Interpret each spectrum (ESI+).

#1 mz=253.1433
107.0858 42 C8H11+
119.0858 54 C9H11+
133.1013 69
147.1168 59 C11H15+
175.1118 83 C12H15O+ loss of C2H6O3
193.1221 100 C12H17O2+ loss of C2H4O2
207.1377 67 C13H19O2+ loss of CH2O2
221.1163 73
235.1328 90 C14H19O3+ loss of H2O
253.1438 84 C14H21O4+ precursor
Level 3: related to the [M+H-H2O]+ ion of artemisinin, CC1CCC2C(C)C(=O)OC3OC4(C)CCC1C32OO4, with -C (-12.0000 Da). (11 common, 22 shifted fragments) That gives C14H21O4+. The link is tentative. tR 6.8 min.

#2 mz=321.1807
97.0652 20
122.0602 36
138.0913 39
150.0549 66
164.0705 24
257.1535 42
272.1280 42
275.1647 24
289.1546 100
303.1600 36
Not annotated. tR 6.8 min.

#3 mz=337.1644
81.0705 13 C6H9+
87.0446 18 C4H7O2+
113.0964 12 C7H13O+
145.0860 100
217.1225 11 C14H17O2+
231.1378 11 C15H19O2+
259.1335 17 C16H19O3+ loss of C2H6O3
273.1488 11 C17H21O3+ loss of CH2O2 + H2O
319.1544 17 C18H23O5+ loss of H2O
337.1635 27 C18H25O6+ precursor
Likely formula C18H24O6 ([M+H]+, ion C18H25O6+). Estimated probability 0.93. tR 6.8 min.

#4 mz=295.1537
175.1116 58 C12H15O+
189.1273 56 C13H17O+
203.1065 52 C13H15O2+ loss of C3H8O3
217.1223 100 C14H17O2+ loss of C2H6O3
231.1379 52 C15H19O2+ loss of CH2O2 + H2O
235.1324 63 C14H19O3+ loss of C2H4O2
245.1174 49 C15H17O3+ loss of CH6O2
263.1281 66 C15H19O4+ loss of CH4O
277.1436 77 C16H21O4+ loss of H2O
295.1537 91 C16H23O5+ precursor
Likely formula C16H22O5 ([M+H]+, ion C16H23O5+). Estimated probability 0.89. tR 7.0 min.

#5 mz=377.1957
123.0806 20 C8H11O+
135.0805 20
299.1640 29 C19H23O3+ loss of C2H6O3
313.1799 23 C20H25O3+ loss of CH2O2 + H2O
327.1593 20 C20H23O4+ loss of CH6O2
331.1905 22 C20H27O4+ loss of CH2O2
341.1745 26 C21H25O4+ loss of 2 H2O
345.1711 24
359.1855 53 C21H27O5+ loss of H2O
377.1960 100 C21H29O6+ precursor
Likely formula C21H28O6 ([M+H]+, ion C21H29O6+). Class: Prenol lipids. Estimated probability 0.83. tR 7.0 min.
Possible structures for C21H28O6 [M+H]+ (probability): picrasin B, COC1=C(C)C2CC(=O)OC3CC4C(C)CC(O)C(=O)C4(C)C(C1=O)C32C (0.38); COC1=CC(C)C2CC3OC(=O)CC4C(C)C(=O)C(O)C(C2(C)C1=O)C34C (0.10); COC1=CC(C)C2CC3OC(=O)CC4(O)C5(C)OC5CC(C2(C)C1=O)C34C (0.06); COC1=CC(C)C2CC3OC(=O)C4C(C)C(OC)C(=O)C(C2(C)C1=O)C34C (0.04); not listed (0.42)

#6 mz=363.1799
257.1535 25 C17H21O2+
271.1332 25 C17H19O3+ loss of C3H8O3
285.1485 37 C18H21O3+ loss of C2H6O3
299.1643 33 C19H23O3+ loss of CH2O2 + H2O
303.1594 24 C18H23O4+ loss of C2H4O2
313.1434 24 C19H21O4+ loss of CH6O2
317.1747 34 C19H25O4+ loss of CH2O2
331.1546 25 C19H23O5+ loss of CH4O
345.1697 52 C20H25O5+ loss of H2O
363.1793 100 C20H27O6+ precursor
Likely formula C20H26O6 ([M+H]+, ion C20H27O6+). Estimated probability 0.73. tR 7.0 min.

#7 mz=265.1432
145.1012 38
159.1168 43 C12H15+
187.1117 47 C13H15O+ loss of C2H6O3
191.1064 37 C12H15O2+ loss of C3H6O2
201.1274 34 C14H17O+ loss of CH2O2 + H2O
205.1221 71 C13H17O2+ loss of C2H4O2
219.1378 60 C14H19O2+ loss of CH2O2
233.1172 54 C14H17O3+ loss of CH4O
247.1328 68 C15H19O3+ loss of H2O
265.1434 100 C15H21O4+ precursor
Composition C15H21O4+; not identified further. Estimated probability 1.00. tR 7.0 min.

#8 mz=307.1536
187.1116 36 C13H15O+
201.1274 36 C14H17O+
229.1223 59 C15H17O2+ loss of C2H6O3
243.1384 30 C16H19O2+ loss of CH2O2 + H2O
247.1333 53 C15H19O3+ loss of C2H4O2
261.1490 43 C16H21O3+ loss of CH2O2
275.1284 44 C16H19O4+ loss of CH4O
289.1440 54 C17H21O4+ loss of H2O
289.1801 34
307.1539 100 C17H23O5+ precursor
Composition C17H23O5+; not identified further. Estimated probability 1.00. tR 7.0 min.
Possible structures for C17H22O5 [M+H]+ (probability): Tenulin, CC1CC2OC(=O)C3(C)C2C(OC3(C)O)C2(C)C(=O)C=CC12 (0.12); not listed (0.88)

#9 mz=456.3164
81.0704 2
103.0757 15 C5H11O2+
115.0756 2
117.0548 10 C5H9O3+
117.0912 7 C6H13O2+
131.0704 100 C6H11O3+
157.0862 2
171.1016 2
175.1329 3
189.1120 4
Likely formula C21H42O9 ([M+NH4]+, ion C21H46NO9+). Estimated probability 0.90. tR 7.1 min.

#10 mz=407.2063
109.0652 24 C7H9O+
121.1014 23
123.0807 24 C8H11O+
135.0806 26
311.1643 26 C20H23O3+ loss of C2H8O4
329.1752 28 C20H25O4+ loss of C2H6O3
357.1701 23 C21H25O5+ loss of CH6O2
371.1849 26 C22H27O5+ loss of 2 H2O
389.1967 47 C22H29O6+ loss of H2O
407.2052 100 C22H31O7+ precursor
Likely formula C22H30O7 ([M+H]+, ion C22H31O7+). Class: Prenol lipids. Estimated probability 0.84. tR 7.2 min.

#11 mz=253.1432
117.0549 54 C5H9O3+
119.0857 53 C9H11+
133.1012 73
147.1168 66 C11H15+
175.1117 76 C12H15O+ loss of C2H6O3
193.1222 100 C12H17O2+ loss of C2H4O2
207.1378 63 C13H19O2+ loss of CH2O2
221.1171 56 C13H17O3+ loss of CH4O
235.1328 92 C14H19O3+ loss of H2O
253.1422 85 C14H21O4+ precursor
Likely formula C14H20O4 ([M+H]+, ion C14H21O4+). Estimated probability 0.75. tR 7.2 min.

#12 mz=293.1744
147.0440 36 C9H7O2+
173.0961 29 C12H13O+
187.1117 39 C13H15O+
205.1222 30 C13H17O2+ loss of C4H8O2
215.1067 43 C14H15O2+ loss of C3H10O2
233.1169 42 C14H17O3+ loss of C3H8O
261.1127 32
275.1282 31
275.1646 36 C17H23O3+ loss of H2O
293.1749 100 C17H25O4+ precursor
Composition C17H25O4+; not identified further. Estimated probability 1.00. tR 7.2 min.

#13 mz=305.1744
227.1069 23 C15H15O2+ loss of C3H10O2
227.1425 19 C16H19O+ loss of C2H6O3
245.1174 31 C15H17O3+ loss of C3H8O
245.1538 22 C16H21O2+ loss of C2H4O2
259.1331 22 C16H19O3+ loss of C2H6O
259.1693 20 C17H23O2+ loss of CH2O2
273.1486 19 C17H21O3+ loss of CH4O
287.1283 25
287.1642 42 C18H23O3+ loss of H2O
305.1748 100 C18H25O4+ precursor
Composition C18H25O4+; not identified further. Estimated probability 0.99. tR 7.3 min.

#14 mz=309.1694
189.1274 40 C13H17O+
217.1221 54 C14H17O2+ loss of C3H8O3
231.1022 38 C14H15O3+ loss of C3H10O2
231.1378 78 C15H19O2+ loss of C2H6O3
245.1538 36 C16H21O2+ loss of CH2O2 + H2O
249.1486 58 C15H21O3+ loss of C2H4O2
259.1330 56 C16H19O3+ loss of CH6O2
277.1436 68 C16H21O4+ loss of CH4O
291.1595 57 C17H23O4+ loss of H2O
309.1692 100 C17H25O5+ precursor
Composition C17H25O5+; not identified further. Estimated probability 1.00. tR 7.3 min.

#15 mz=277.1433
171.1168 29 C13H15+
175.1117 27 C12H15O+
199.1116 33 C14H15O+ loss of C2H6O3
203.1065 34 C13H15O2+ loss of C3H6O2
217.0864 31 C13H13O3+ loss of C3H8O
217.1221 72 C14H17O2+ loss of C2H4O2
231.1378 40 C15H19O2+ loss of CH2O2
245.1178 45 C15H17O3+ loss of CH4O
259.1334 50 C16H19O3+ loss of H2O
277.1436 100 C16H21O4+ precursor
Composition C16H21O4+; not identified further. Estimated probability 1.00. tR 7.3 min.

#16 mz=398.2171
117.0549 75 C5H9O3+
117.0913 54 C6H13O2+
131.0705 76 C6H11O3+
303.1591 65 C18H23O4+ loss of C2H9NO3
317.1748 47 C19H25O4+ loss of CH7NO3
331.1539 53 C19H23O5+ loss of CH9NO2
345.1694 55 C20H25O5+ loss of 2 H2O + NH3
349.1646 50 C19H25O6+ loss of CH7NO
363.1800 100 C20H27O6+ loss of H2O + NH3
381.1911 46 C20H29O7+ loss of NH3
Likely formula C20H28O7 ([M+NH4]+, ion C20H32NO7+). Estimated probability 0.98. tR 7.3 min.

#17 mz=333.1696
213.1272 19 C15H17O+
227.1429 17 C16H19O+
241.1224 16 C16H17O2+ loss of C3H8O3
255.1380 24 C17H19O2+ loss of C2H6O3
273.1490 22 C17H21O3+ loss of C2H4O2
287.1642 29 C18H23O3+ loss of CH2O2
301.1442 20 C18H21O4+ loss of CH4O
315.1589 42 C19H23O4+ loss of H2O
315.1957 18
333.1687 100 C19H25O5+ precursor
Composition C19H25O5+; not identified further. Estimated probability 1.00. tR 7.3 min.

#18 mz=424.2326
311.1641 36 C20H23O3+
329.1747 48 C20H25O4+ loss of C2H9NO3
343.1906 43 C21H27O4+ loss of CH7NO3
357.1703 42 C21H25O5+ loss of CH9NO2
361.2017 42 C21H29O5+ loss of CH5NO2
371.1851 53 C22H27O5+ loss of 2 H2O + NH3
375.1811 46 C21H27O6+ loss of CH7NO
389.1565 46
389.1963 100 C22H29O6+ loss of H2O + NH3
407.2067 72 C22H31O7+ loss of NH3
Composition C22H34NO7+; not identified further. Estimated probability 1.00. tR 7.4 min.

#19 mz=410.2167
297.1490 39 C19H21O3+
315.1596 59 C19H23O4+ loss of C2H9NO3
329.1732 38
343.1542 54 C20H23O5+ loss of CH9NO2
347.1862 47 C20H27O5+ loss of CH5NO2
357.1695 42 C21H25O5+ loss of 2 H2O + NH3
357.2070 32
361.1650 66 C20H25O6+ loss of CH7NO
375.1805 100 C21H27O6+ loss of H2O + NH3
393.1912 74 C21H29O7+ loss of NH3
Likely formula C21H28O7 ([M+NH4]+, ion C21H32NO7+). Estimated probability 0.93. tR 7.4 min.

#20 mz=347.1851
241.1224 23 C16H17O2+
255.1382 21 C17H19O2+ loss of C3H8O3
269.1537 38 C18H21O2+ loss of C2H6O3
283.1693 23 C19H23O2+ loss of CH2O2 + H2O
287.1310 23
287.1648 22 C18H23O3+ loss of C2H4O2
301.1801 34 C19H25O3+ loss of CH2O2
329.1385 25
329.1751 50 C20H25O4+ loss of H2O
347.1853 100 C20H27O5+ precursor
Composition C20H27O5+; not identified further. Estimated probability 1.00. tR 7.5 min.

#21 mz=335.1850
215.1069 34 C14H15O2+
257.1176 33 C16H17O3+ loss of C3H10O2
257.1540 46 C17H21O2+ loss of C2H6O3
271.1696 36 C18H23O2+ loss of CH2O2 + H2O
275.1284 33 C16H19O4+ loss of C3H8O
289.1801 41 C18H25O3+ loss of CH2O2
303.1597 34 C18H23O4+ loss of CH4O
317.1384 32
317.1750 63 C19H25O4+ loss of H2O
335.1851 100 C19H27O5+ precursor
Composition C19H27O5+; not identified further. Estimated probability 1.00. tR 7.5 min.

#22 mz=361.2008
241.1223 22 C16H17O2+
255.1380 21 C17H19O2+
283.1335 24 C18H19O3+ loss of C3H10O2
283.1696 23 C19H23O2+ loss of C2H6O3
301.1443 25 C18H21O4+ loss of C3H8O
301.1806 24 C19H25O3+ loss of C2H4O2
315.1961 24 C20H27O3+ loss of CH2O2
343.1538 27
343.1914 45 C21H27O4+ loss of H2O
361.2031 100 C21H29O5+ precursor
Composition C21H29O5+; not identified further. Estimated probability 1.00. tR 7.5 min.

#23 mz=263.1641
147.0805 16 C10H11O+
161.0961 20 C11H13O+
189.0909 20 C12H13O2+ loss of C4H10O
203.1070 33 C13H15O2+ loss of C3H8O
203.1429 22 C14H19O+ loss of C2H4O2
217.1223 21 C14H17O2+ loss of C2H6O
231.1030 16
245.1177 20
245.1542 22 C16H21O2+ loss of H2O
263.1646 100 C16H23O3+ precursor
Composition C16H23O3+; not identified further. Estimated probability 1.00. tR 7.5 min.

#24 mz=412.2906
87.0446 36 C4H7O2+
117.0549 20 C5H9O3+
117.0912 15 C6H13O2+
131.0704 47 C6H11O3+
145.0860 100
345.1693 9
359.1848 8
363.1806 8
377.1570 8
377.1956 14
Likely formula C19H38O8 ([M+NH4]+, ion C19H42NO8+). Estimated probability 0.96. tR 7.5 min.

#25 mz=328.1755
117.0549 46 C5H9O3+
177.0547 16 C10H9O3+
191.1066 52 C12H15O2+
233.1169 13 C14H17O3+ loss of C2H9NO3
251.1277 25 C14H19O4+ loss of C2H7NO2
275.1635 10
279.1221 11 C15H19O5+ loss of CH7NO
293.1376 100 C16H21O5+ loss of H2O + NH3
293.1736 29
311.1478 12
Likely formula C16H22O6 ([M+NH4]+, ion C16H26NO6+). Estimated probability 0.99. tR 7.6 min.

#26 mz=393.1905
95.0861 30 C7H11+
107.0859 33 C8H11+
123.0807 34 C8H11O+
135.0806 29
297.1490 31 C19H21O3+ loss of C2H8O4
315.1596 44 C19H23O4+ loss of C2H6O3
361.1647 38 C20H25O6+ loss of CH4O
375.1795 42 C21H27O6+ loss of H2O
375.2180 31
393.1894 100 C21H29O7+ precursor
Likely formula C21H28O7 ([M+H]+, ion C21H29O7+). Estimated probability 0.89. tR 7.7 min.

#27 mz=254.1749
105.0703 1
117.0700 4
121.0649 4 C8H9O+
159.1167 76 C12H15+ loss of C2H9NO3
177.0909 41 C11H13O2+ loss of C3H11NO
191.1065 5 C12H15O2+ loss of C2H9NO
219.1378 100 C14H19O2+ loss of H2O + NH3
222.1486 1
236.1653 1
254.1750 3 C14H24NO3+ precursor
Composition C14H24NO3+; not identified further. Class: Prenol lipids. Estimated probability 1.00. tR 7.7 min.

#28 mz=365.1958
81.0705 43 C6H9+
95.0860 35 C7H11+
107.0859 41 C8H11+
135.0806 38
269.1537 37 C18H21O2+ loss of C2H8O4
287.1642 44 C18H23O3+ loss of C2H6O3
301.1799 37 C19H25O3+ loss of CH2O2 + H2O
315.1590 42 C19H23O4+ loss of CH6O2
347.1854 58 C20H27O5+ loss of H2O
365.1945 100 C20H29O6+ precursor
Composition C20H29O6+; not identified further. Estimated probability 1.00. tR 7.7 min.

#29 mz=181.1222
93.0704 8 C7H9+ loss of C4H8O2
95.0860 6 C7H11+ loss of C4H6O2
107.0859 15 C8H11+ loss of C3H6O2
121.1014 19
135.1169 24 C10H15+ loss of CH2O2
139.0754 5 C8H11O2+ loss of C3H6
145.1012 5
149.0961 5
163.1117 18 C11H15O+ loss of H2O
181.1222 100 C11H17O2+ precursor
[M+H]+, C11H16O2, CC1(C)CCCC2(C)OC(=O)C=C12, Dihydroactinidiolide [level 2]. (Benzofurans). tR 7.8 min.

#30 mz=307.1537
187.1116 40 C13H15O+
201.1273 35 C14H17O+
229.1226 52 C15H17O2+ loss of C2H6O3
233.1170 29 C14H17O3+ loss of C3H6O2
247.1333 48 C15H19O3+ loss of C2H4O2
261.1490 36 C16H21O3+ loss of CH2O2
275.1282 43 C16H19O4+ loss of CH4O
289.1440 41 C17H21O4+ loss of H2O
289.1800 40
307.1534 100 C17H23O5+ precursor
Composition C17H23O5+; not identified further. Estimated probability 1.00. tR 7.8 min.

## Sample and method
Source given for the study: environmental samples
Acquired on: Q Exactive
Study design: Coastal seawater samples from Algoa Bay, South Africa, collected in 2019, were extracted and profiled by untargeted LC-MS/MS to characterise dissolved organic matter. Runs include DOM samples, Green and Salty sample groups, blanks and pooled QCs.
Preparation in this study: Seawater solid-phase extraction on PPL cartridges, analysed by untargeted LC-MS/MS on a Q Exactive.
Material: coastal sea water DOM
Extract: PPL solid-phase extraction
Dataset: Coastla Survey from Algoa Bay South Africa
